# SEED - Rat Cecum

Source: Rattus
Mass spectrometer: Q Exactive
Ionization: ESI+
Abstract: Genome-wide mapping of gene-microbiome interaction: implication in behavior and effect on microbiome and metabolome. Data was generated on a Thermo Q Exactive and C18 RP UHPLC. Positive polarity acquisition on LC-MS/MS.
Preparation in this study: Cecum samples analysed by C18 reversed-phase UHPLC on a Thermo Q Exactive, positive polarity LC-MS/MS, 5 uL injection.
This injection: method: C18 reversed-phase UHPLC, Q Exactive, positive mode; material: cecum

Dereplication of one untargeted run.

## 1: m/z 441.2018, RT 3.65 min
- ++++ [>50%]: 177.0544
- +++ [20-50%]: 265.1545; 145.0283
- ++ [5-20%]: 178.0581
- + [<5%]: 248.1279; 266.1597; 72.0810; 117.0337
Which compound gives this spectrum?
Neutral formula C24H28N2O6 ([M+H]+); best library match Diferuloyl putrescine, SMILES COc1cc(C=CC(=O)NCCCCNC(=O)C=Cc2ccc(O)c(OC)c2)ccc1O. (Phenols).
Assigned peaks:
117.0337 C8H5O+
145.0283 C9H5O2+
177.0544 C10H9O3+ feruloyl acylium
248.1279 C14H18NO3+ from *CCCCNC(=O)C=Cc1ccc(O)c(OC)c1
265.1545 C14H21N2O3+ from *NCCCCNC(=O)C=Cc1ccc(O)c(OC)c1

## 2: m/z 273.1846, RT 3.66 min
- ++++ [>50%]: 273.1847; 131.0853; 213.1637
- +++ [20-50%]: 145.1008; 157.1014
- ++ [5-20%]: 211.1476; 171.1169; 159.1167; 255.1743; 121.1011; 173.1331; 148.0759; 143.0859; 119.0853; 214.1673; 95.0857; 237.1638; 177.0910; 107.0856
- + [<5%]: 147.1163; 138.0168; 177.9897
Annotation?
The ion is C18H25O2+. (p = 1.00).
Assigned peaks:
95.0857 C7H11+
107.0856 C8H11+
119.0853 C9H11+
121.1011 C9H13+
131.0853 C10H11+
143.0859 C11H11+
145.1008 C11H13+
147.1163 C11H15+
157.1014 C12H13+
159.1167 C12H15+
171.1169 C13H15+
173.1331 C13H17+
177.0910 C11H13O2+
211.1476 C16H19+
213.1637 C16H21+
237.1638 C18H21+
255.1743 C18H23O+
273.1847 precursor

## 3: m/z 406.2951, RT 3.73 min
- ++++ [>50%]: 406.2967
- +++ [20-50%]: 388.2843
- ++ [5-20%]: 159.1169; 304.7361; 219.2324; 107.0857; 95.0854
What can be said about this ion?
The ion is C24H40NO4+. (p = 0.98).
Candidates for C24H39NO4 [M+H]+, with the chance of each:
CCCCCC1CCC2CC(C)CCC2C1(C)C(O)=C1C(=O)NC(C(C)O)C1=O (0.09)
CC(C)C1CCCC(C(O)C=CC2C(O)CC3C2CC2CCCC(C(=O)O)N23)C1 (0.05)
something else (0.86)
Assigned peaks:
95.0854 C7H11+
107.0857 C8H11+
159.1169 C12H15+
388.2843 C24H38NO3+
406.2967 precursor

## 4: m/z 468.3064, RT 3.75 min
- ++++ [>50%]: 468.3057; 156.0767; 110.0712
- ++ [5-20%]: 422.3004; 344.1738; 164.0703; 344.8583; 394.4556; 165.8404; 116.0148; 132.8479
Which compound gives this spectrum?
Ion C24H42N3O6+, likely [M+H]+ of C24H41N3O6; structure open. Likely class: Carboxylic acids and derivatives. (p = 0.93).
Assigned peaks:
110.0712 C5H8N3+
156.0767 C6H10N3O2+
164.0703 C9H10NO2+
422.3004 C23H40N3O4+
468.3057 precursor

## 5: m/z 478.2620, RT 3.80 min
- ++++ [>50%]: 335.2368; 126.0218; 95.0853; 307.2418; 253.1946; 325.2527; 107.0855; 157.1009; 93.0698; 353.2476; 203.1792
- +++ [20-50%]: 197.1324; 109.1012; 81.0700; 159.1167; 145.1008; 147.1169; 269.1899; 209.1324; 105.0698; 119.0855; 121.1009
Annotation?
The ion is C26H40NO5S+. Likely class: Steroids and steroid derivatives. (p = 1.00).
Assigned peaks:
81.0700 C6H9+
93.0698 C7H9+
95.0853 C7H11+
105.0698 C8H9+
107.0855 C8H11+
109.1012 C8H13+
119.0855 C9H11+
121.1009 C9H13+
126.0218 C2H8NO3S+
145.1008 C11H13+
147.1169 C11H15+
157.1009 C12H13+
159.1167 C12H15+
197.1324 C15H17+
203.1792 C15H23+
209.1324 C16H17+
253.1946 C19H25+
269.1899 C19H25O+
307.2418 C23H31+
325.2527 C23H33O+
335.2368 C24H31O+
353.2476 C24H33O2+

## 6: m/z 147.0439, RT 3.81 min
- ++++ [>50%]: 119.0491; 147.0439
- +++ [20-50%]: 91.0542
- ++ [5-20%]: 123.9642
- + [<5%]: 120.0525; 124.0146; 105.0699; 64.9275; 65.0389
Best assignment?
The ion is C9H7O2+. (p = 1.00).
Assigned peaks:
91.0542 C7H7+
119.0491 C8H7O+
147.0439 precursor

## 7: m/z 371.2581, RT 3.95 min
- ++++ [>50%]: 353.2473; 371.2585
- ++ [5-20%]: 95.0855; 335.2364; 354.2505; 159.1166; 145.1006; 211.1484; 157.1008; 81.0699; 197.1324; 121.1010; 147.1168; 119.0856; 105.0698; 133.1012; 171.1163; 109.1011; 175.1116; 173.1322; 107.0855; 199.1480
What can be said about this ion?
The ion is C24H35O3+. Likely class: Steroids and steroid derivatives. (p = 1.00).
Assigned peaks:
81.0699 C6H9+
95.0855 C7H11+
105.0698 C8H9+
107.0855 C8H11+
109.1011 C8H13+
119.0856 C9H11+
121.1010 C9H13+
133.1012 C10H13+
145.1006 C11H13+
147.1168 C11H15+
157.1008 C12H13+
159.1166 C12H15+
171.1163 C13H15+
173.1322 C13H17+
175.1116 C12H15O+
197.1324 C15H17+
199.1480 C15H19+
211.1484 C16H19+
335.2364 C24H31O+
353.2473 C24H33O2+
371.2585 precursor

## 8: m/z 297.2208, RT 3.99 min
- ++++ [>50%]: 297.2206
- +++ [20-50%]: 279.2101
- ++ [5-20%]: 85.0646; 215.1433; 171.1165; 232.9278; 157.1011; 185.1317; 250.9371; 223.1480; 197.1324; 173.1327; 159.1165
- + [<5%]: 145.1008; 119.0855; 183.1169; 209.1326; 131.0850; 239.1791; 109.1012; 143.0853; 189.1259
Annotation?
The ion is C21H29O+. (p = 0.99).
Candidates, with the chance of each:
CC(=O)C1CCC2C3=CC=C4C=CCCC4(C)C3CCC12C as [M+H]+ (0.34)
7-Dehydropregnenolone, CC(=O)C1CCC2C3=CC=C4CC(O)CCC4(C)C3CCC12C as [M+H-H2O]+ (0.18)
something else (0.48)
Assigned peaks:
85.0646 C5H9O+
109.1012 C8H13+
119.0855 C9H11+
131.0850 C10H11+
143.0853 C11H11+
145.1008 C11H13+
157.1011 C12H13+
159.1165 C12H15+
171.1165 C13H15+
173.1327 C13H17+
183.1169 C14H15+
185.1317 C14H17+
197.1324 C15H17+
209.1326 C16H17+
215.1433 C15H19O+
223.1480 C17H19+
239.1791 C18H23+
279.2101 C21H27+
297.2206 precursor

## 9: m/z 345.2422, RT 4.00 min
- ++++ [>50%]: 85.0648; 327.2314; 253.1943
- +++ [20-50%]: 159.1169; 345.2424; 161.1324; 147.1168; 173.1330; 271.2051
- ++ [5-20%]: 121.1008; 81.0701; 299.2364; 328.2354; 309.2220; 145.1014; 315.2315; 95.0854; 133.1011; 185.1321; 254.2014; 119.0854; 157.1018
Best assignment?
The ion is C22H33O3+. Likely class: Steroids and steroid derivatives. (p = 1.00).
Assigned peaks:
81.0701 C6H9+
85.0648 C5H9O+
95.0854 C7H11+
119.0854 C9H11+
121.1008 C9H13+
133.1011 C10H13+
145.1014 C11H13+
147.1168 C11H15+
157.1018 C12H13+
159.1169 C12H15+
161.1324 C12H17+
173.1330 C13H17+
185.1321 C14H17+
253.1943 C19H25+
271.2051 C19H27O+
299.2364 C21H31O+
309.2220 C22H29O+
315.2315 C21H31O2+
327.2314 C22H31O2+
345.2424 precursor

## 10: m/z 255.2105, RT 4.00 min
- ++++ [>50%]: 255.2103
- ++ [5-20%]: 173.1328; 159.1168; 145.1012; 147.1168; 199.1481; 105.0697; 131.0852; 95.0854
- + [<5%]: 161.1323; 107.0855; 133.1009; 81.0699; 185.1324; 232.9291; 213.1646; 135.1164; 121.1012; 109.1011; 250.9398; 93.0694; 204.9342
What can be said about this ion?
The ion is C19H27+. (p = 1.00).
Candidates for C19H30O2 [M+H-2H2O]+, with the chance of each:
CC12C=CCC1C1C(O)CC3CC(O)CCC3(C)C1CC2 (0.10)
something else (0.90)
Assigned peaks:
81.0699 C6H9+
93.0694 C7H9+
95.0854 C7H11+
105.0697 C8H9+
107.0855 C8H11+
109.1011 C8H13+
121.1012 C9H13+
131.0852 C10H11+
133.1009 C10H13+
135.1164 C10H15+
145.1012 C11H13+
147.1168 C11H15+
159.1168 C12H15+
161.1323 C12H17+
173.1328 C13H17+
185.1324 C14H17+
199.1481 C15H19+
213.1646 C16H21+
255.2103 precursor

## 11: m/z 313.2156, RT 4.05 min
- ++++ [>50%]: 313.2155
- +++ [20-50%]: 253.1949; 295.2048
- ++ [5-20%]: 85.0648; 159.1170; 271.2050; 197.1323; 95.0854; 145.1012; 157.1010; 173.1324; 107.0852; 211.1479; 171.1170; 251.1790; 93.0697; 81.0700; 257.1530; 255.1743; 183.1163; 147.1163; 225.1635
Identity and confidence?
The ion is C21H29O2+. (p = 1.00).
Assigned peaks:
81.0700 C6H9+
85.0648 C5H9O+
93.0697 C7H9+
95.0854 C7H11+
107.0852 C8H11+
145.1012 C11H13+
147.1163 C11H15+
157.1010 C12H13+
159.1170 C12H15+
171.1170 C13H15+
173.1324 C13H17+
183.1163 C14H15+
197.1323 C15H17+
211.1479 C16H19+
225.1635 C17H21+
251.1790 C19H23+
253.1949 C19H25+
255.1743 C18H23O+
257.1530 C17H21O2+
271.2050 C19H27O+
295.2048 C21H27O+
313.2155 precursor

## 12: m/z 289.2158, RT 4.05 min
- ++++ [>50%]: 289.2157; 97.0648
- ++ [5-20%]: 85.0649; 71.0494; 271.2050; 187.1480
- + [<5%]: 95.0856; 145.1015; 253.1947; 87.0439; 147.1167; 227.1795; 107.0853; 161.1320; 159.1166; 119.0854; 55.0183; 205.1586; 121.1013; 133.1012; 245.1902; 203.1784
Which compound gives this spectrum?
The ion is C19H29O2+. (p = 1.00).
Assigned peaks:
55.0183 C3H3O+
71.0494 C4H7O+
85.0649 C5H9O+
87.0439 C4H7O2+
95.0856 C7H11+
97.0648 C6H9O+
107.0853 C8H11+
119.0854 C9H11+
121.1013 C9H13+
133.1012 C10H13+
145.1015 C11H13+
147.1167 C11H15+
159.1166 C12H15+
161.1320 C12H17+
187.1480 C14H19+
203.1784 C15H23+
205.1586 C14H21O+
227.1795 C17H23+
245.1902 C17H25O+
253.1947 C19H25+
271.2050 C19H27O+
289.2157 precursor

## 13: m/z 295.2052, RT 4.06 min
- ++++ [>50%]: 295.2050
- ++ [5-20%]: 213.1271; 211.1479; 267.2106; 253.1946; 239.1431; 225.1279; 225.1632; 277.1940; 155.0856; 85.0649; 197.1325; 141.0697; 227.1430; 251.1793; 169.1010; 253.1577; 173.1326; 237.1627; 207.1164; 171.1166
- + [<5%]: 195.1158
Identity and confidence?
The ion is C21H27O+. (p = 0.92).
Assigned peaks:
85.0649 C5H9O+
141.0697 C11H9+
155.0856 C12H11+
169.1010 C13H13+
171.1166 C13H15+
173.1326 C13H17+
195.1158 C15H15+
197.1325 C15H17+
207.1164 C16H15+
211.1479 C16H19+
213.1271 C15H17O+
225.1279 C16H17O+
225.1632 C17H21+
227.1430 C16H19O+
237.1627 C18H21+
239.1431 C17H19O+
251.1793 C19H23+
253.1577 C18H21O+
253.1946 C19H25+
267.2106 C20H27+
277.1940 C21H25+
295.2050 precursor

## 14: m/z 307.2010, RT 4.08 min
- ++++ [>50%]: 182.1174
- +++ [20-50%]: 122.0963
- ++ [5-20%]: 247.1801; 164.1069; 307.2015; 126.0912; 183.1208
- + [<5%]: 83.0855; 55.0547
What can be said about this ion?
Best ion formula, uncertain: C17H27N2O3+. (p = 0.51).
Assigned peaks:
83.0855 C6H11+
122.0963 C8H12N+
126.0912 C7H12NO+
164.1069 C10H14NO+
182.1174 C10H16NO2+
247.1801 C15H23N2O+
307.2015 precursor

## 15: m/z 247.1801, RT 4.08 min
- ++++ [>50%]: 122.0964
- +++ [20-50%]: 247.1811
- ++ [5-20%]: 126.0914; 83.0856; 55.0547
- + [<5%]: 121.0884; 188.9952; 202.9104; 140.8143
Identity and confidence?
The ion is C15H23N2O+. (p = 0.98).
Assigned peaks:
55.0547 C4H7+
83.0856 C6H11+
122.0964 C8H12N+
126.0914 C7H12NO+
247.1811 precursor

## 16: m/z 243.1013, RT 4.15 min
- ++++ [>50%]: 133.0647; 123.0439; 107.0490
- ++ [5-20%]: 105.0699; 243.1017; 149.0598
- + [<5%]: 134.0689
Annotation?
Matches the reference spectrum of Equol. Formula C15H14O3, ion [M+H]+, structure Oc1ccc(C2COc3cc(O)ccc3C2)cc1. Compound class: Phenylpropanoids and polyketides > Isoflavonoids.
Assigned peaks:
105.0699 C8H9+
107.0490 C7H7O+ hydroxybenzyl
123.0439 C7H7O2+
133.0647 C9H9O+
149.0598 C9H9O2+ from *C1COc2cc(O)ccc2C1
243.1017 precursor

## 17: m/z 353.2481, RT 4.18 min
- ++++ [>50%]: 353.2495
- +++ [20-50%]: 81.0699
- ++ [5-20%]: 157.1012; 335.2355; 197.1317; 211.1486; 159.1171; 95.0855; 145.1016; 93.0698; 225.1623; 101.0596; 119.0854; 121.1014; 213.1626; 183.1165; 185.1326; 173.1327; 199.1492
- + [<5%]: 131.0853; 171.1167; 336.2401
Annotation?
The ion is C24H33O2+. (p = 0.99).
Assigned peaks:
81.0699 C6H9+
93.0698 C7H9+
95.0855 C7H11+
101.0596 C5H9O2+
119.0854 C9H11+
121.1014 C9H13+
131.0853 C10H11+
145.1016 C11H13+
157.1012 C12H13+
159.1171 C12H15+
171.1167 C13H15+
173.1327 C13H17+
183.1165 C14H15+
185.1326 C14H17+
197.1317 C15H17+
211.1486 C16H19+
353.2495 precursor

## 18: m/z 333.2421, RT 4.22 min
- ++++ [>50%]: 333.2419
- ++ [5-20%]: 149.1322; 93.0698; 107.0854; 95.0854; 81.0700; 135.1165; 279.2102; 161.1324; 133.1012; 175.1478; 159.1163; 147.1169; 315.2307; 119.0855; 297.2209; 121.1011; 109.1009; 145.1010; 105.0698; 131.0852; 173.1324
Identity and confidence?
The ion is C21H33O3+. (p = 1.00).
Assigned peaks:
81.0700 C6H9+
93.0698 C7H9+
95.0854 C7H11+
105.0698 C8H9+
107.0854 C8H11+
109.1009 C8H13+
119.0855 C9H11+
121.1011 C9H13+
131.0852 C10H11+
133.1012 C10H13+
135.1165 C10H15+
145.1010 C11H13+
147.1169 C11H15+
149.1322 C11H17+
159.1163 C12H15+
161.1324 C12H17+
173.1324 C13H17+
175.1478 C13H19+
279.2102 C21H27+
297.2209 C21H29O+
315.2307 C21H31O2+
333.2419 precursor

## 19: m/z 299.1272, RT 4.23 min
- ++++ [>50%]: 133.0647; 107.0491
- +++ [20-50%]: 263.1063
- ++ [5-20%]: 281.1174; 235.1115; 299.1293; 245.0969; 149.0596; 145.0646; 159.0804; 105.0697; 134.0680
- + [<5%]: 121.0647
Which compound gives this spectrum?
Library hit: Enterolactone; C18H18O4; [M+H]+; O=C1OCC(Cc2cccc(O)c2)C1Cc1cccc(O)c1. Compound class: Furanoid lignans.
Assigned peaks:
105.0697 C8H9+
107.0491 C7H7O+ from *Cc1cccc(O)c1
121.0647 C8H9O+
133.0647 C9H9O+
145.0646 C10H9O+
149.0596 C9H9O2+
159.0804 C11H11O+
235.1115 C17H15O+
245.0969 C18H13O+
263.1063 C18H15O2+
281.1174 C18H17O3+
299.1293 precursor

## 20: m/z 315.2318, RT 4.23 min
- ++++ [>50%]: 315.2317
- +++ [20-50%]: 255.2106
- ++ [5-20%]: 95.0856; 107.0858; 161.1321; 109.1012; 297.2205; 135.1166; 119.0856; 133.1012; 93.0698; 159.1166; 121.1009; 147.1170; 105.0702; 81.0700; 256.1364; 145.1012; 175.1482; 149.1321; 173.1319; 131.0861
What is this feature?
The ion is C21H31O2+. (p = 1.00).
Assigned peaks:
81.0700 C6H9+
93.0698 C7H9+
95.0856 C7H11+
105.0702 C8H9+
107.0858 C8H11+
109.1012 C8H13+
119.0856 C9H11+
121.1009 C9H13+
131.0861 C10H11+
133.1012 C10H13+
135.1166 C10H15+
145.1012 C11H13+
147.1170 C11H15+
149.1321 C11H17+
159.1166 C12H15+
161.1321 C12H17+
173.1319 C13H17+
175.1482 C13H19+
255.2106 C19H27+
297.2205 C21H29O+
315.2317 precursor

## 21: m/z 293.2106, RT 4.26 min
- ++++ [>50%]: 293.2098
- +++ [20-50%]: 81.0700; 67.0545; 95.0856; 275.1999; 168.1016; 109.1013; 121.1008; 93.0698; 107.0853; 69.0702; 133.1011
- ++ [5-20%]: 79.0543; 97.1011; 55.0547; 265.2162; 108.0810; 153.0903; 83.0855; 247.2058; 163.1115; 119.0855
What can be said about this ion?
The ion is C18H29O3+. Likely class: Fatty Acyls. (p = 1.00).
Assigned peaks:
55.0547 C4H7+
67.0545 C5H7+
69.0702 C5H9+
79.0543 C6H7+
81.0700 C6H9+
83.0855 C6H11+
93.0698 C7H9+
95.0856 C7H11+
97.1011 C7H13+
107.0853 C8H11+
109.1013 C8H13+
119.0855 C9H11+
121.1008 C9H13+
133.1011 C10H13+
153.0903 C9H13O2+
163.1115 C11H15O+
247.2058 C17H27O+
265.2162 C17H29O2+
275.1999 C18H27O2+
293.2098 precursor

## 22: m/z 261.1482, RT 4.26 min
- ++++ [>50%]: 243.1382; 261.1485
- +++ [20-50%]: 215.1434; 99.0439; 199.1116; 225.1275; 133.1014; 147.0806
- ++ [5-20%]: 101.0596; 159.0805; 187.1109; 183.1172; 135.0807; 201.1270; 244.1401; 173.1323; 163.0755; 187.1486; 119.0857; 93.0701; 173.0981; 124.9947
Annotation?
The ion is C16H21O3+. (p = 1.00).
Assigned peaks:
93.0701 C7H9+
99.0439 C5H7O2+
101.0596 C5H9O2+
119.0857 C9H11+
133.1014 C10H13+
135.0807 C9H11O+
147.0806 C10H11O+
159.0805 C11H11O+
163.0755 C10H11O2+
173.1323 C13H17+
183.1172 C14H15+
187.1109 C13H15O+
187.1486 C14H19+
199.1116 C14H15O+
201.1270 C14H17O+
215.1434 C15H19O+
225.1275 C16H17O+
243.1382 C16H19O2+
261.1485 precursor

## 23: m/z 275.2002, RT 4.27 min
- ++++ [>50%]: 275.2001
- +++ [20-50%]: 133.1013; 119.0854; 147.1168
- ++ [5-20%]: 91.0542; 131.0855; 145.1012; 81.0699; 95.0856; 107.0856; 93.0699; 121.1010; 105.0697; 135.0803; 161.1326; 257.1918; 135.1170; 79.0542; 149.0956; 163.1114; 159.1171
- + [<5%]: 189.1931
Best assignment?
The ion is C18H27O2+. Likely class: Fatty Acyls. (p = 1.00).
Assigned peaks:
79.0542 C6H7+
81.0699 C6H9+
91.0542 C7H7+
93.0699 C7H9+
95.0856 C7H11+
105.0697 C8H9+
107.0856 C8H11+
119.0854 C9H11+
121.1010 C9H13+
131.0855 C10H11+
133.1013 C10H13+
135.0803 C9H11O+
135.1170 C10H15+
145.1012 C11H13+
147.1168 C11H15+
149.0956 C10H13O+
159.1171 C12H15+
161.1326 C12H17+
163.1114 C11H15O+
275.2001 precursor

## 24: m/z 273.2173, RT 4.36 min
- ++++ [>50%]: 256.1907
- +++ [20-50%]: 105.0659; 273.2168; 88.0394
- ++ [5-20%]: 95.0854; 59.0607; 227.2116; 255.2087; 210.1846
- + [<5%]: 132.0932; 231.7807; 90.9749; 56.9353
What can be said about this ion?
Ion C14H29N2O3+, likely [M+H]+ of C14H28N2O3; structure open. Likely class: Carboxylic acids and derivatives. (p = 0.98).
Assigned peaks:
59.0607 C2H7N2+
88.0394 C3H6NO2+
95.0854 C7H11+
105.0659 C3H9N2O2+
210.1846 C13H24NO+
227.2116 C13H27N2O+
256.1907 C14H26NO3+
273.2168 precursor

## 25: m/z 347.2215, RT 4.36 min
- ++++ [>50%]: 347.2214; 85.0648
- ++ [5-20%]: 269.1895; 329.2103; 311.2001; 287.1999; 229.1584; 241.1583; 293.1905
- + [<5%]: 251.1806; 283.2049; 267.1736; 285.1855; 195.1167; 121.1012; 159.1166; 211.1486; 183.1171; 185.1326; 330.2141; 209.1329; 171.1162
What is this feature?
The ion is C21H31O4+. Likely class: Steroids and steroid derivatives. (p = 1.00).
Assigned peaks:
85.0648 C5H9O+
121.1012 C9H13+
159.1166 C12H15+
171.1162 C13H15+
183.1171 C14H15+
185.1326 C14H17+
211.1486 C16H19+
229.1584 C16H21O+
241.1583 C17H21O+
267.1736 C19H23O+
269.1895 C19H25O+
283.2049 C20H27O+
285.1855 C19H25O2+
287.1999 C19H27O2+
293.1905 C21H25O+
311.2001 C21H27O2+
329.2103 C21H29O3+
347.2214 precursor
